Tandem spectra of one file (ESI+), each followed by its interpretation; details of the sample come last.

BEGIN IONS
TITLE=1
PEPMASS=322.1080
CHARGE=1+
71.013 30 C3H3O2+
76.022 100 C2H6NS+
83.049 31 C5H7O+
84.045 52 C4H6NO+
85.029 23 C4H5O2+
90.037 19 C3H8NS+
90.055 46 C3H8NO2+
111.044 13 C6H7O2+
116.017 41 C4H6NOS+
117.018 12
130.050 34 C5H8NO3+
142.032 16 C6H8NOS+
144.012 39 C5H6NO2S+
157.050 17 C7H9O4+
171.065 47 C8H11O4+
176.038 89 C6H10NO3S+
193.064 57 C6H13N2O3S+
233.059 27 C8H13N2O4S+
END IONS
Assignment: Likely formula C11H19N3O6S ([M+H]+, ion C11H20N3O6S+). (p = 0.99). Retention time: 2.8 min.
Ranked candidates for C11H19N3O6S [M+H]+: 44% COC(=O)CNC(=O)C(CS)NC(=O)CCC(N)C(=O)O; 56% none of these

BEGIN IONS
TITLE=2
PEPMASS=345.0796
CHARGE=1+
98.034 1
135.005 1
139.000 6 C4H4NaO4+
153.016 2 C5H6NaO4+
153.052 2 C6H10NaO3+
163.000 1 C6H4NaO4+
181.011 1
211.058 6 C8H12NaO5+
229.069 23 C8H14NaO6+
241.032 1 C8H10NaO7+
265.032 1
327.069 27 C12H16NaO9+
345.080 100 C12H18NaO10+ precursor
END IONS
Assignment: Likely formula C12H18O10 ([M+Na]+, ion C12H18NaO10+). (p = 0.98). Retention time: 2.8 min.
Ranked candidates for C12H18O10 [M+Na]+: 37% Lepidimoic acid, CC1OC(O)C(OC2OC(C(=O)O)=CC(O)C2O)C(O)C1O; 14% CC(O)C(O)C(O)C(C=O)OC1OC(C(=O)O)=CC(O)C1O; 4% CC(O)C1OC(O)C(OC2OC(C(=O)O)=CC(O)C2O)C1O; 45% none of these

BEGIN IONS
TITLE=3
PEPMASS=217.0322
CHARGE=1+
73.065 6
84.081 3
97.029 10 C5H5O2+
99.044 3
154.086 4
155.032 13 C5H8NaO4+
199.022 100 C6H8NaO6+
217.032 13 C6H10NaO7+ precursor
END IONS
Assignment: Likely formula C6H10O7 ([M+Na]+, ion C6H10NaO7+). (p = 0.97). Retention time: 2.8 min.
Ranked candidates for C6H10O7 [M+Na]+: 22% 2,3,4,5-tetrahydroxy-6-oxohexanoic acid, O=CC(O)C(O)C(O)C(O)C(=O)O; 6% Glucuronic acid, O=C(O)C1OC(O)C(O)C(O)C1O; 4% 2,3,4-trihydroxy-5-(hydroxymethyl)oxolane-2-carboxylic acid, O=C(O)C1(O)OC(CO)C(O)C1O; 68% none of these

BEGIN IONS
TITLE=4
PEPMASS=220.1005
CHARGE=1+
70.066 3
82.066 2 C5H8N+
84.081 2
87.026 8 C4H7S+
87.068 8
96.081 2
100.076 2 C5H10NO+
104.053 4 C4H10NS+
108.081 4
126.092 100 C7H12NO+
133.032 40 C5H9O2S+
174.095 85 C8H16NOS+
220.100 26 C9H18NO3S+ precursor
END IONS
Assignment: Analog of N-lactoyl-Methionine (CSCCC(NC(=O)C(C)O)C(=O)O); mass difference -1.9793, +CH2 -O. Likely C9H17NO3S, observed as [M+H]+. The link is tentative. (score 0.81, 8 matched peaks). Retention time: 2.8 min.

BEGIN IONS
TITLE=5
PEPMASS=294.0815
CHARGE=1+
84.045 100 C4H6NO+
85.029 25 C4H5O2+
114.055 31 C5H8NO2+
119.016 25
120.081 26 C8H10N+
126.055 33 C6H8NO2+
130.050 71 C5H8NO3+
142.050 38 C6H8NO3+
150.092 52
184.061 27 C8H10NO4+
194.045 37 C9H8NO4+
196.097 25
230.067 34 C9H12NO6+
230.102 35
248.077 69 C9H14NO7+
248.113 25
258.097 50
294.082 76 C10H16NO9+ precursor
END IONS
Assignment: Level 4: C10H15NO9 | [M+H]+. Retention time: 2.8 min.

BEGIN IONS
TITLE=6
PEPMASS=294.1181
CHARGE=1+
72.081 37 C4H10N+
84.045 29 C4H6NO+
84.081 12 C5H10N+
96.044 12 C5H6NO+
114.091 18 C6H12NO+
119.016 12
120.081 22 C8H10N+
130.050 24 C5H8NO3+
142.050 11 C6H8NO3+
150.092 91 C9H12NO+
196.097 44 C10H14NO3+
212.092 16 C10H14NO4+
230.103 71 C10H16NO5+
248.077 17 C9H14NO7+
248.113 45 C10H18NO6+
258.097 100 C11H16NO6+
276.108 39 C11H18NO7+
294.118 36 C11H20NO8+ precursor
END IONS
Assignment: Likely formula C11H19NO8 ([M+H]+, ion C11H20NO8+). Class: Carboxylic acids and derivatives. (p = 0.93). Retention time: 2.8 min.
Ranked candidates for C11H19NO8 [M+H]+: 17% CC(C)C(NC(=O)C1OC(O)C(O)C(O)C1O)C(=O)O (in silico); 3% CC(C)C(NC(=O)C(O)C(O)C(O)C(O)C=O)C(=O)O (in silico); 80% none of these

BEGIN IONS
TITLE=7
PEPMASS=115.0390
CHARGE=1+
70.066 2
71.013 3
73.029 3 C3H5O2+
85.029 4 C4H5O2+
87.008 14 C3H3O3+
87.044 64 C4H7O2+
97.029 12 C5H5O2+
115.039 100 C5H7O3+ precursor
END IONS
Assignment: Composition C5H7O3+; not identified further. (p = 1.00). Retention time: 2.8 min.

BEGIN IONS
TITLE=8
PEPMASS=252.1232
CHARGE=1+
70.066 4
87.068 4
88.076 13 C4H10NO+
91.054 2 C7H7+
95.049 6
104.107 3
107.049 8
119.049 14 C8H7O+
123.044 28 C7H7O2+
134.060 3
135.068 87 C8H9NO+•
136.062 4
136.076 3 C8H10NO+
147.044 13 C9H7O2+
165.055 19 C9H9O3+
188.107 7 C12H14NO+
206.118 100 C12H16NO2+
252.123 27 C13H18NO4+ precursor
END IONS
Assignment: Level 3: related to the [M+H]+ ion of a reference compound, CC(CO)NC(Cc1ccc(O)cc1)C(=O)O, with +C (+12.0000 Da). That gives C13H17NO4 ([M+H]+). The formula is firmer than the structure. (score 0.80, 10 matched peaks). Retention time: 2.9 min.

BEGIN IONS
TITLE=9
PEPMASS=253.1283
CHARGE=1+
73.065 32 C4H9O+
81.034 5 C5H5O+
85.029 100 C4H5O2+
91.039 5 C3H7O3+
97.029 24 C5H5O2+
99.044 6 C5H7O2+
109.029 9 C6H5O2+
123.044 6 C7H7O2+
124.048 4
127.039 27 C6H7O3+
135.068 8
136.071 12
145.050 20
165.055 4
166.059 3
206.118 3
207.121 24
253.126 8 C10H21O7+ precursor
END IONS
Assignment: Likely formula C10H20O7 ([M+H]+, ion C10H21O7+). (p = 0.95). Retention time: 2.9 min.

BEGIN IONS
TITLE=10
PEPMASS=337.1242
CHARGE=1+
81.034 30 C5H5O+
84.045 40 C4H6NO+
98.975 16
111.044 98 C6H7O2+
116.986 18
130.050 76 C5H8NO3+
134.060 25 C8H8NO+
134.997 12
158.997 16
162.055 27 C9H8NO2+
177.007 16
206.045 14 C10H8NO4+
208.061 100 C10H10NO4+
225.087 38 C10H13N2O4+
252.051 23 C11H10NO6+
284.076 24 C12H14NO7+
301.103 41 C12H17N2O7+
309.085 20
END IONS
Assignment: Likely formula C12H20N2O9 ([M+H]+, ion C12H21N2O9+). Class: Carboxylic acids and derivatives. (p = 0.97). Retention time: 2.9 min.

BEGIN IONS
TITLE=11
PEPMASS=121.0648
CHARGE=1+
76.022 2
77.039 2 C6H5+
79.055 2 C6H7+
91.054 39 C7H7+
93.070 49 C7H9+
94.065 1
95.049 31 C6H7O+
97.008 1
103.054 51 C8H7+
104.058 2
105.045 5
105.070 2
111.044 3
121.065 100 C8H9O+ precursor
END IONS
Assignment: Composition C8H9O+; not identified further. (p = 1.00). Retention time: 2.9 min.

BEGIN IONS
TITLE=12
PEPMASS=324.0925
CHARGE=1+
81.034 35
84.045 100 C4H6NO+
97.029 79 C5H5O2+
126.055 28 C6H8NO2+
130.050 37 C5H8NO3+
134.060 65
162.055 47
180.066 38 C9H10NO3+
206.045 29 C10H8NO4+
208.061 76 C10H10NO4+
224.056 29 C10H10NO5+
226.071 97 C10H12NO5+
260.076 38 C10H14NO7+
270.061 28 C11H12NO7+
278.087 23 C10H16NO8+
288.071 100 C11H14NO8+
306.082 72 C11H16NO9+
324.093 54 C11H18NO10+ precursor
END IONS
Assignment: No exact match. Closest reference: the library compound, O=CC(NC(CCC(=O)O)C(=O)O)C(O)C(O)C(O)CO ([M+H]+ 310.1133), shifted by +13.9793 (+O -H2). Likely C11H17NO10, observed as [M+H]+. The formula is firmer than the structure. Retention time: 2.9 min.

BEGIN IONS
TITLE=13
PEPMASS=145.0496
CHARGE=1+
71.049 28 C4H7O+
81.034 12 C5H5O+
85.029 18 C4H5O2+
97.029 5 C5H5O2+
99.044 100 C5H7O2+
127.039 21 C6H7O3+
145.050 15 C6H9O4+ precursor
END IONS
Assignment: Composition C6H9O4+; not identified further. (p = 1.00). Retention time: 2.9 min.

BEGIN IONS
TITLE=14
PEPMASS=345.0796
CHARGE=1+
70.066 3
98.034 1
139.000 7 C4H4NaO4+
153.016 1 C5H6NaO4+
153.053 2 C6H10NaO3+
163.001 2 C6H4NaO4+
181.011 1
187.058 1
211.058 7 C8H12NaO5+
229.069 24 C8H14NaO6+
232.140 1
241.032 1 C8H10NaO7+
265.032 1
327.069 27 C12H16NaO9+
345.080 100 C12H18NaO10+ precursor
END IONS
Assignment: Level 4: C12H18O10 | [M+Na]+. Retention time: 2.9 min.

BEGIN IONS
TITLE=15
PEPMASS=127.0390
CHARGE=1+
71.013 1
71.049 16 C4H7O+
81.034 38 C5H5O+
81.070 1
83.013 2 C4H3O2+
83.049 2
84.992 1
85.029 5 C4H5O2+
97.029 9 C5H5O2+
99.044 32 C5H7O2+
109.029 44 C6H5O2+
110.024 2
127.039 100 C6H7O3+ precursor
END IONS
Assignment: Composition C6H7O3+; not identified further. (p = 1.00). Retention time: 2.9 min.

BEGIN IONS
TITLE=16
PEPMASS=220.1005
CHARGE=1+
70.065 5
75.027 2
84.045 3 C4H6NO+
84.081 3
87.026 9 C4H7S+
87.068 10
89.042 2
98.060 2
100.076 2
104.053 4
108.081 4
126.091 100 C7H12NO+
130.050 2 C5H8NO3+
133.032 46 C5H9O2S+
172.097 2 C8H14NO3+
174.095 89 C8H16NOS+
220.100 28 C9H18NO3S+ precursor
END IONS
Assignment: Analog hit: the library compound | CCCNC(CCSC)C(=O)O | [M+H]+ | delta +27.9949 | +CO. Formula C9H17NO3S, [M+H]+. The scaffold is a hypothesis. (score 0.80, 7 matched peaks). Retention time: 2.9 min.

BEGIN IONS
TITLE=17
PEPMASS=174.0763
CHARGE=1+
72.081 8 C4H10N+
82.065 27 C5H8N+
85.065 2
86.060 3
87.044 6 C4H7O2+
88.076 3
100.076 3
102.037 10
110.097 2
126.091 9
128.054 13
128.071 100 C6H10NO2+
138.091 3
156.102 5
156.139 10
157.142 6
174.077 17 C7H12NO4+ precursor
END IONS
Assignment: Likely formula C7H11NO4 ([M+H]+, ion C7H12NO4+). Class: Carboxylic acids and derivatives. (p = 0.92). Retention time: 2.9 min.

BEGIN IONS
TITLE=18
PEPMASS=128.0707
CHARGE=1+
72.053 2
80.050 5 C5H6N+
82.037 6
82.065 100 C5H8N+
83.049 4
84.045 2
86.060 3
100.048 6
100.076 16 C5H10NO+
110.032 8
110.060 20 C6H8NO+
111.008 2
111.044 3
128.071 99 C6H10NO2+ precursor
END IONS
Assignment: Composition C6H10NO2+; not identified further. (p = 1.00). Retention time: 3.0 min.

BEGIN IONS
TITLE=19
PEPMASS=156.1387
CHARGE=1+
70.066 26 C4H8N+
72.081 7 C4H10N+
82.065 15 C5H8N+
84.045 14 C4H6NO+
85.065 20 C5H9O+
85.089 17
86.060 18 C4H8NO+
86.097 7 C5H12N+
88.076 17 C4H10NO+
110.060 10
110.072 11
110.097 7 C7H12N+
114.092 9 C6H12NO+
128.071 12
128.107 6 C7H14NO+
138.092 8
138.128 8 C9H16N+
156.139 100 C9H18NO+ precursor
END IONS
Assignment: Composition C9H18NO+; not identified further. (p = 0.93). Retention time: 3.0 min.

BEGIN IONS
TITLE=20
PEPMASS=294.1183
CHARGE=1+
72.081 34 C4H10N+
81.034 7 C5H5O+
84.081 9 C5H10N+
96.044 6 C5H6NO+
114.092 16 C6H12NO+
118.086 8 C5H12NO2+
120.081 9 C8H10N+
130.050 6 C5H8NO3+
147.077 5
150.092 90 C9H12NO+
194.082 6 C10H12NO3+
196.097 45 C10H14NO3+
212.092 15 C10H14NO4+
230.103 69 C10H16NO5+
248.113 47 C10H18NO6+
258.098 100 C11H16NO6+
276.108 44 C11H18NO7+
294.118 42 C11H20NO8+ precursor
END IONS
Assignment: Likely formula C11H19NO8 ([M+H]+, ion C11H20NO8+). Class: Carboxylic acids and derivatives. (p = 0.94). Retention time: 3.0 min.
Ranked candidates for C11H19NO8 [M+H]+: 17% CC(C)C(NC(=O)C1OC(O)C(O)C(O)C1O)C(=O)O (in silico); 3% CC(C)C(NC(=O)C(O)C(O)C(O)C(O)C=O)C(=O)O (in silico); 80% none of these

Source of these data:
Source: Solanum lycopersicum
Acquired on: Q Exactive
Preparation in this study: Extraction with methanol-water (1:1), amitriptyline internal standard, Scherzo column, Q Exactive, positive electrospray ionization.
Extract: methanol-water (1:1)
Method: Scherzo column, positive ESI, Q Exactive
Material: Locular Tissue
Project: Tomato Endophyte Positive Mode
Tags: Tomato, Endophyte
Accession: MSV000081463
